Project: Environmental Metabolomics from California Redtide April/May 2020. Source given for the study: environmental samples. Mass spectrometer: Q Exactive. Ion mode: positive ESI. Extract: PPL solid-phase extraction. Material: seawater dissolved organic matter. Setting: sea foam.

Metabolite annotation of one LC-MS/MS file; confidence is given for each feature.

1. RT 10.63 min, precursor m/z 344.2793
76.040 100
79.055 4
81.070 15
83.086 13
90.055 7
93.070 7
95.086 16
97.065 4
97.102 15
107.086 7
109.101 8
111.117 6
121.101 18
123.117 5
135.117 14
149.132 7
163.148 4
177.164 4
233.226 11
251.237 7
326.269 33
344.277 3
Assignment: Composition C19H38NO4+; not identified further. Class: Carboxylic acids and derivatives.
Assigned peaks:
344.277: C19H38NO4+ (precursor)
326.269: C19H36NO3+
251.237: C17H31O+
233.226: C17H29+
149.132: C11H17+
135.117: C10H15+
123.117: C9H15+
111.117: C8H15+
109.101: C8H13+
107.086: C8H11+
97.102: C7H13+
97.065: C6H9O+
95.086: C7H11+
93.070: C7H9+
90.055: C3H8NO2+
83.086: C6H11+
81.070: C6H9+
79.055: C6H7+
76.040: C2H6NO2+

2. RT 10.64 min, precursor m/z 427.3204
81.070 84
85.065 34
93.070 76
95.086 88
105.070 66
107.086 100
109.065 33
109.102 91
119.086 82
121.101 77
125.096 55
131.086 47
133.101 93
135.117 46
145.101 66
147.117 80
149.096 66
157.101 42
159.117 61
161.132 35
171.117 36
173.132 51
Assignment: Composition C28H43O3+; not identified further.
Assigned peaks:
173.132: C13H17+
171.117: C13H15+
161.132: C12H17+
159.117: C12H15+
157.101: C12H13+
149.096: C10H13O+
135.117: C10H15+
125.096: C8H13O+
119.086: C9H11+
109.102: C8H13+
109.065: C7H9O+
107.086: C8H11+
105.070: C8H9+
95.086: C7H11+
93.070: C7H9+
85.065: C5H9O+
81.070: C6H9+

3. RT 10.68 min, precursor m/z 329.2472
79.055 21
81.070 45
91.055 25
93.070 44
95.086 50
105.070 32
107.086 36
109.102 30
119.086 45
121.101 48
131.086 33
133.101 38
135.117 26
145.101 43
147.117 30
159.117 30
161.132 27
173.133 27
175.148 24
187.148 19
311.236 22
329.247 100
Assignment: Composition C22H33O2+; not identified further. Class: Fatty Acyls.
Assigned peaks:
329.247: C22H33O2+ (precursor)
187.148: C14H19+
175.148: C13H19+
173.133: C13H17+
161.132: C12H17+
159.117: C12H15+
135.117: C10H15+
119.086: C9H11+
109.102: C8H13+
107.086: C8H11+
105.070: C8H9+
95.086: C7H11+
93.070: C7H9+
91.055: C7H7+
81.070: C6H9+
79.055: C6H7+

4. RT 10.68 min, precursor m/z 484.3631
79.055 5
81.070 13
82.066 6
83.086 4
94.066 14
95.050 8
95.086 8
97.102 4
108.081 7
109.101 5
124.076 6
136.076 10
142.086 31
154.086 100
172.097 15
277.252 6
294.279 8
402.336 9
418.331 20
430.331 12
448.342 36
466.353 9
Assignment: C27H50NO6+; most likely C27H49NO6 as [M+H]+. No structure assigned.
Assigned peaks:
466.353: C27H48NO5+
448.342: C27H46NO4+
430.331: C27H44NO3+
418.331: C26H44NO3+
402.336: C26H44NO2+
294.279: C19H36NO+
277.252: C19H33O+
172.097: C8H14NO3+
154.086: C8H12NO2+
142.086: C7H12NO2+
136.076: C8H10NO+
124.076: C7H10NO+
109.101: C8H13+
108.081: C7H10N+
97.102: C7H13+
95.086: C7H11+
95.050: C6H7O+
94.066: C6H8N+
83.086: C6H11+
82.066: C5H8N+
81.070: C6H9+
79.055: C6H7+

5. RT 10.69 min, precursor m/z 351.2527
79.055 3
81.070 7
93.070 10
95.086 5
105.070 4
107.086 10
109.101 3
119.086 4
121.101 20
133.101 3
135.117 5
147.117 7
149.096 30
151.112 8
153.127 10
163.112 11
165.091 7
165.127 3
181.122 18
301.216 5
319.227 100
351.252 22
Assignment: C21H35O4+; most likely C21H34O4 as [M+H]+. No structure assigned.
Assigned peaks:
351.252: C21H35O4+ (precursor)
319.227: C20H31O3+
301.216: C20H29O2+
181.122: C11H17O2+
165.091: C10H13O2+
163.112: C11H15O+
153.127: C10H17O+
151.112: C10H15O+
149.096: C10H13O+
135.117: C10H15+
107.086: C8H11+
95.086: C7H11+
93.070: C7H9+
81.070: C6H9+

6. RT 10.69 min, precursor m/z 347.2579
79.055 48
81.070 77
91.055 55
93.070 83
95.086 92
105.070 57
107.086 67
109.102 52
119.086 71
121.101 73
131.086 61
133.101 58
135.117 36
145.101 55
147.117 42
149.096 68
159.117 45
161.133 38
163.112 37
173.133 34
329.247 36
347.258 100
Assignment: Composition C22H35O3+; not identified further.
Assigned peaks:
347.258: C22H35O3+ (precursor)
329.247: C22H33O2+
173.133: C13H17+
163.112: C11H15O+
161.133: C12H17+
159.117: C12H15+
149.096: C10H13O+
135.117: C10H15+
119.086: C9H11+
109.102: C8H13+
107.086: C8H11+
105.070: C8H9+
95.086: C7H11+
93.070: C7H9+
91.055: C7H7+
81.070: C6H9+
79.055: C6H7+

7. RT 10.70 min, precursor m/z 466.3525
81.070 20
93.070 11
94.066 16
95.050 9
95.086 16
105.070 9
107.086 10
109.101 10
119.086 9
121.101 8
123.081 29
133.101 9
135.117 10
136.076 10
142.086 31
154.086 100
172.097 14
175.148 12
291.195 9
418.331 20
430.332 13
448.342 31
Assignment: Tentative composition C27H48NO5+.
Assigned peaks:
448.342: C27H46NO4+
430.332: C27H44NO3+
418.331: C26H44NO3+
291.195: C18H27O3+
175.148: C13H19+
172.097: C8H14NO3+
154.086: C8H12NO2+
142.086: C7H12NO2+
136.076: C8H10NO+
135.117: C10H15+
119.086: C9H11+
109.101: C8H13+
107.086: C8H11+
105.070: C8H9+
95.086: C7H11+
95.050: C6H7O+
94.066: C6H8N+
93.070: C7H9+
81.070: C6H9+

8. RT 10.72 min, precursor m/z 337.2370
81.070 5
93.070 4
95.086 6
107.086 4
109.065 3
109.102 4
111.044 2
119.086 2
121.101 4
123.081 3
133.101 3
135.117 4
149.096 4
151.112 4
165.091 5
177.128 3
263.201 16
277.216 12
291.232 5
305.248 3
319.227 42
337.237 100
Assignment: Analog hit: FA 18:2;O3 | [M+H-2H2O]+ | delta +44.0262 | +C2H4O. Ion formula C20H33O4+. Treat the relationship as a lead only.
Assigned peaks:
337.237: C20H33O4+ (precursor)
319.227: C20H31O3+
291.232: C19H31O2+
177.128: C12H17O+
165.091: C10H13O2+
151.112: C10H15O+
149.096: C10H13O+
135.117: C10H15+
119.086: C9H11+
109.102: C8H13+
109.065: C7H9O+
107.086: C8H11+
95.086: C7H11+
93.070: C7H9+
81.070: C6H9+

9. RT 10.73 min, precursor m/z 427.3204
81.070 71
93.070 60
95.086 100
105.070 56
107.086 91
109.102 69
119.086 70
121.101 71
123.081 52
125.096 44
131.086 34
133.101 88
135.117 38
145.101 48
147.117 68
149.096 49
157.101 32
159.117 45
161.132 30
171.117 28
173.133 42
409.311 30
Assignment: Composition C28H43O3+; not identified further.
Assigned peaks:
409.311: C28H41O2+
173.133: C13H17+
171.117: C13H15+
161.132: C12H17+
159.117: C12H15+
157.101: C12H13+
149.096: C10H13O+
135.117: C10H15+
125.096: C8H13O+
119.086: C9H11+
109.102: C8H13+
107.086: C8H11+
105.070: C8H9+
95.086: C7H11+
93.070: C7H9+
81.070: C6H9+

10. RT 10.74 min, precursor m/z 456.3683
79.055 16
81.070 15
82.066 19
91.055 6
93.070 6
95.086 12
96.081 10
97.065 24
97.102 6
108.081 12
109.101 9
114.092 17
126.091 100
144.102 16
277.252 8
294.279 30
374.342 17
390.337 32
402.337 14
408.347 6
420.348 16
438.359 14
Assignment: C26H50NO5+; most likely C26H49NO5 as [M+H]+. No structure assigned.
Assigned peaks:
438.359: C26H48NO4+
420.348: C26H46NO3+
408.347: C25H46NO3+
402.337: C26H44NO2+
390.337: C25H44NO2+
374.342: C25H44NO+
294.279: C19H36NO+
277.252: C19H33O+
144.102: C7H14NO2+
126.091: C7H12NO+
114.092: C6H12NO+
109.101: C8H13+
108.081: C7H10N+
97.102: C7H13+
97.065: C6H9O+
96.081: C6H10N+
95.086: C7H11+
93.070: C7H9+
91.055: C7H7+
82.066: C5H8N+
81.070: C6H9+
79.055: C6H7+

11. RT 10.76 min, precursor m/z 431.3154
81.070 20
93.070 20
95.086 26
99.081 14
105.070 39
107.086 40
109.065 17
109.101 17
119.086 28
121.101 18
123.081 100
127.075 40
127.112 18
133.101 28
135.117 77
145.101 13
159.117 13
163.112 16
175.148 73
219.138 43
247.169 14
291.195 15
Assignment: Composition C27H43O4+; not identified further.
Assigned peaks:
291.195: C18H27O3+
247.169: C16H23O2+
219.138: C14H19O2+
175.148: C13H19+
163.112: C11H15O+
159.117: C12H15+
135.117: C10H15+
127.112: C8H15O+
127.075: C7H11O2+
119.086: C9H11+
109.101: C8H13+
109.065: C7H9O+
107.086: C8H11+
105.070: C8H9+
99.081: C6H11O+
95.086: C7H11+
93.070: C7H9+
81.070: C6H9+

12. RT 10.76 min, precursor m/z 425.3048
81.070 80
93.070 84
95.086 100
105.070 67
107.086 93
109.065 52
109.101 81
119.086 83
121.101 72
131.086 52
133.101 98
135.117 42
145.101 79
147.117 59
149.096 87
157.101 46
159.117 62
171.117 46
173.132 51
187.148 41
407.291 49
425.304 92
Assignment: Composition C28H41O3+; not identified further.
Assigned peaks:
425.304: C28H41O3+ (precursor)
187.148: C14H19+
173.132: C13H17+
171.117: C13H15+
159.117: C12H15+
157.101: C12H13+
149.096: C10H13O+
135.117: C10H15+
119.086: C9H11+
109.101: C8H13+
109.065: C7H9O+
107.086: C8H11+
105.070: C8H9+
95.086: C7H11+
93.070: C7H9+
81.070: C6H9+

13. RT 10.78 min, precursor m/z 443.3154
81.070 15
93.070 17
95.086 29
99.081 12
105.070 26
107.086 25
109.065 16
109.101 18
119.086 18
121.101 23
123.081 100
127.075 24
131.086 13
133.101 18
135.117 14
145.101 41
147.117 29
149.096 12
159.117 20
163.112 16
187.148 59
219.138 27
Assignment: Composition C28H43O4+; not identified further.
Assigned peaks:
219.138: C14H19O2+
187.148: C14H19+
163.112: C11H15O+
159.117: C12H15+
149.096: C10H13O+
135.117: C10H15+
127.075: C7H11O2+
119.086: C9H11+
109.101: C8H13+
109.065: C7H9O+
107.086: C8H11+
105.070: C8H9+
99.081: C6H11O+
95.086: C7H11+
93.070: C7H9+
81.070: C6H9+

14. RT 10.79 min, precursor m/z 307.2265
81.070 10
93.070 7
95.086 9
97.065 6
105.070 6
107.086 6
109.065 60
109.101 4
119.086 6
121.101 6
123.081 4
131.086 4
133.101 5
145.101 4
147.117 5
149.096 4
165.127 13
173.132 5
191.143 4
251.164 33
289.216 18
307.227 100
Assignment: Composition C19H31O3+; not identified further.
Assigned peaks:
307.227: C19H31O3+ (precursor)
289.216: C19H29O2+
251.164: C15H23O3+
191.143: C13H19O+
173.132: C13H17+
165.127: C11H17O+
149.096: C10H13O+
119.086: C9H11+
109.101: C8H13+
109.065: C7H9O+
107.086: C8H11+
105.070: C8H9+
97.065: C6H9O+
95.086: C7H11+
93.070: C7H9+
81.070: C6H9+

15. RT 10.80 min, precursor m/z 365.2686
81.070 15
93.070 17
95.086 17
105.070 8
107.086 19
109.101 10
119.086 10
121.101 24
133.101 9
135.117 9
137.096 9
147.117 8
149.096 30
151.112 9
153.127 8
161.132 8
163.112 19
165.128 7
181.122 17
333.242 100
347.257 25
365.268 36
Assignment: C22H37O4+; most likely C22H36O4 as [M+H]+. No structure assigned.
Assigned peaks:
365.268: C22H37O4+ (precursor)
347.257: C22H35O3+
333.242: C21H33O3+
181.122: C11H17O2+
165.128: C11H17O+
163.112: C11H15O+
161.132: C12H17+
153.127: C10H17O+
151.112: C10H15O+
149.096: C10H13O+
137.096: C9H13O+
135.117: C10H15+
119.086: C9H11+
109.101: C8H13+
107.086: C8H11+
105.070: C8H9+
95.086: C7H11+
93.070: C7H9+
81.070: C6H9+

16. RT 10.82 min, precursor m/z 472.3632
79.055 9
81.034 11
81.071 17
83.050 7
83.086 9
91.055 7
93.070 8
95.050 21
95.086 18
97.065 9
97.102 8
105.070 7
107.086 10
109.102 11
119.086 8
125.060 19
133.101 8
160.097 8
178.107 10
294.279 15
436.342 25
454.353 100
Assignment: C26H50NO6+; most likely C26H49NO6 as [M+H]+. No structure assigned.
Assigned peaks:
454.353: C26H48NO5+
436.342: C26H46NO4+
294.279: C19H36NO+
178.107: C7H16NO4+
160.097: C7H14NO3+
125.060: C7H9O2+
119.086: C9H11+
109.102: C8H13+
107.086: C8H11+
105.070: C8H9+
97.102: C7H13+
97.065: C6H9O+
95.086: C7H11+
95.050: C6H7O+
93.070: C7H9+
91.055: C7H7+
83.086: C6H11+
83.050: C5H7O+
81.071: C6H9+
81.034: C5H5O+
79.055: C6H7+

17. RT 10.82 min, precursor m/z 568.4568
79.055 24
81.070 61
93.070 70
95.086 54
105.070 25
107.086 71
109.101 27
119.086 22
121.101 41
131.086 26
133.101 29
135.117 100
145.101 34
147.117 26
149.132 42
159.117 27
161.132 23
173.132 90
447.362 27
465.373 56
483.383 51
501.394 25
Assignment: C33H62NO6+; most likely C33H58O6 as [M+NH4]+. No structure assigned.
Assigned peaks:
501.394: C32H53O4+
483.383: C32H51O3+
465.373: C32H49O2+
173.132: C13H17+
161.132: C12H17+
159.117: C12H15+
149.132: C11H17+
135.117: C10H15+
119.086: C9H11+
109.101: C8H13+
107.086: C8H11+
105.070: C8H9+
95.086: C7H11+
93.070: C7H9+
81.070: C6H9+
79.055: C6H7+

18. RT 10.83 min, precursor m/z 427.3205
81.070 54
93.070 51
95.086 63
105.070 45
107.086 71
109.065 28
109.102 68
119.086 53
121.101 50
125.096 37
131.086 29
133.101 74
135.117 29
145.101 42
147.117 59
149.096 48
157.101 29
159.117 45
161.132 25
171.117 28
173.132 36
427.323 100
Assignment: Composition C28H43O3+; not identified further.
Assigned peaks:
427.323: C28H43O3+ (precursor)
173.132: C13H17+
171.117: C13H15+
161.132: C12H17+
159.117: C12H15+
157.101: C12H13+
149.096: C10H13O+
135.117: C10H15+
125.096: C8H13O+
119.086: C9H11+
109.102: C8H13+
109.065: C7H9O+
107.086: C8H11+
105.070: C8H9+
95.086: C7H11+
93.070: C7H9+
81.070: C6H9+

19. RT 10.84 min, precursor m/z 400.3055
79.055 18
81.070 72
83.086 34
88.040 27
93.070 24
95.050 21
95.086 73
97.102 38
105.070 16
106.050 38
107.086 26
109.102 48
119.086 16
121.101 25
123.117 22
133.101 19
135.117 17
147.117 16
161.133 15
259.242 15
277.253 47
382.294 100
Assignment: Level 3: related to FA 19:2 amide of serine, with +H2O (+18.0106 Da). That gives C22H42NO5+. Treat the relationship as a lead only.
Assigned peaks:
382.294: C22H40NO4+
277.253: C19H33O+
259.242: C19H31+
161.133: C12H17+
135.117: C10H15+
123.117: C9H15+
119.086: C9H11+
109.102: C8H13+
107.086: C8H11+
106.050: C3H8NO3+
105.070: C8H9+
97.102: C7H13+
95.086: C7H11+
93.070: C7H9+
88.040: C3H6NO2+
83.086: C6H11+
81.070: C6H9+
79.055: C6H7+

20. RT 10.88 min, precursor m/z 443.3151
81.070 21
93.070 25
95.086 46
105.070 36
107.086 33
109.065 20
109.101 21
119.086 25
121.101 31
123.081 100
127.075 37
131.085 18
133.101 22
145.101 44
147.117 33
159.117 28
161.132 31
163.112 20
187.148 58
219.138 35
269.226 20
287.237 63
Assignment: Composition C28H43O4+; not identified further.
Assigned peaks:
287.237: C20H31O+
269.226: C20H29+
219.138: C14H19O2+
187.148: C14H19+
163.112: C11H15O+
161.132: C12H17+
159.117: C12H15+
127.075: C7H11O2+
119.086: C9H11+
109.101: C8H13+
109.065: C7H9O+
107.086: C8H11+
105.070: C8H9+
95.086: C7H11+
93.070: C7H9+
81.070: C6H9+

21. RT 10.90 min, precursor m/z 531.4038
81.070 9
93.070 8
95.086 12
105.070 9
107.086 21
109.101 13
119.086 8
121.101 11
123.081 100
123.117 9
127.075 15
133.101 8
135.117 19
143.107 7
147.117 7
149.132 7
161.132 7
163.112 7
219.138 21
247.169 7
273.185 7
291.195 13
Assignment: Composition C33H55O5+; not identified further.
Assigned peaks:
291.195: C18H27O3+
273.185: C18H25O2+
247.169: C16H23O2+
219.138: C14H19O2+
163.112: C11H15O+
161.132: C12H17+
149.132: C11H17+
143.107: C8H15O2+
135.117: C10H15+
127.075: C7H11O2+
123.117: C9H15+
119.086: C9H11+
109.101: C8H13+
107.086: C8H11+
105.070: C8H9+
95.086: C7H11+
93.070: C7H9+
81.070: C6H9+

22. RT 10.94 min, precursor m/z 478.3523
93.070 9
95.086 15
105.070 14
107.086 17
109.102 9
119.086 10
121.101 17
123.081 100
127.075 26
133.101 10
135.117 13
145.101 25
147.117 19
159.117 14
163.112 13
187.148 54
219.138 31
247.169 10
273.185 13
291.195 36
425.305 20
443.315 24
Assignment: C28H48NO5+; most likely C28H44O5 as [M+NH4]+. No structure assigned.
Assigned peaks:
443.315: C28H43O4+
425.305: C28H41O3+
291.195: C18H27O3+
273.185: C18H25O2+
247.169: C16H23O2+
219.138: C14H19O2+
187.148: C14H19+
163.112: C11H15O+
159.117: C12H15+
135.117: C10H15+
127.075: C7H11O2+
119.086: C9H11+
109.102: C8H13+
107.086: C8H11+
105.070: C8H9+
95.086: C7H11+
93.070: C7H9+

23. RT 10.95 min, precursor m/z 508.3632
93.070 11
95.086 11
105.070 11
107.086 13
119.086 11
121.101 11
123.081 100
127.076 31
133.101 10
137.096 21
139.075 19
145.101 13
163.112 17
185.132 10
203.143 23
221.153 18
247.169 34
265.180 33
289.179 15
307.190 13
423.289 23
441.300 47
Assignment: Composition C29H50NO6+; not identified further.
Assigned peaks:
441.300: C28H41O4+
423.289: C28H39O3+
307.190: C18H27O4+
289.179: C18H25O3+
265.180: C16H25O3+
247.169: C16H23O2+
221.153: C14H21O2+
203.143: C14H19O+
185.132: C14H17+
163.112: C11H15O+
139.075: C8H11O2+
137.096: C9H13O+
127.076: C7H11O2+
119.086: C9H11+
107.086: C8H11+
105.070: C8H9+
95.086: C7H11+
93.070: C7H9+

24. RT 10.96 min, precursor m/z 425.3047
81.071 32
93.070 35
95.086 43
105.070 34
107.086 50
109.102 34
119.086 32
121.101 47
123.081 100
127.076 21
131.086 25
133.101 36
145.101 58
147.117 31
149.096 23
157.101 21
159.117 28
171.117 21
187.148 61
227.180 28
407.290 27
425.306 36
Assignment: Composition C28H41O3+; not identified further. Possibly an in-source product of 22.
Assigned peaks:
425.306: C28H41O3+ (precursor)
227.180: C17H23+
187.148: C14H19+
171.117: C13H15+
159.117: C12H15+
157.101: C12H13+
149.096: C10H13O+
127.076: C7H11O2+
119.086: C9H11+
109.102: C8H13+
107.086: C8H11+
105.070: C8H9+
95.086: C7H11+
93.070: C7H9+
81.071: C6H9+

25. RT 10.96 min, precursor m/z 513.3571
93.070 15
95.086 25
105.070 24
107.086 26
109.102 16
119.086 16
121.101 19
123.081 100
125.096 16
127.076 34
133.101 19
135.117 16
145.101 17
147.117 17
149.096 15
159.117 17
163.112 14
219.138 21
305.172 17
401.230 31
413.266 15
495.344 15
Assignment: Composition C32H49O5+; not identified further.
Assigned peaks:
219.138: C14H19O2+
163.112: C11H15O+
159.117: C12H15+
149.096: C10H13O+
135.117: C10H15+
127.076: C7H11O2+
125.096: C8H13O+
119.086: C9H11+
109.102: C8H13+
107.086: C8H11+
105.070: C8H9+
95.086: C7H11+
93.070: C7H9+
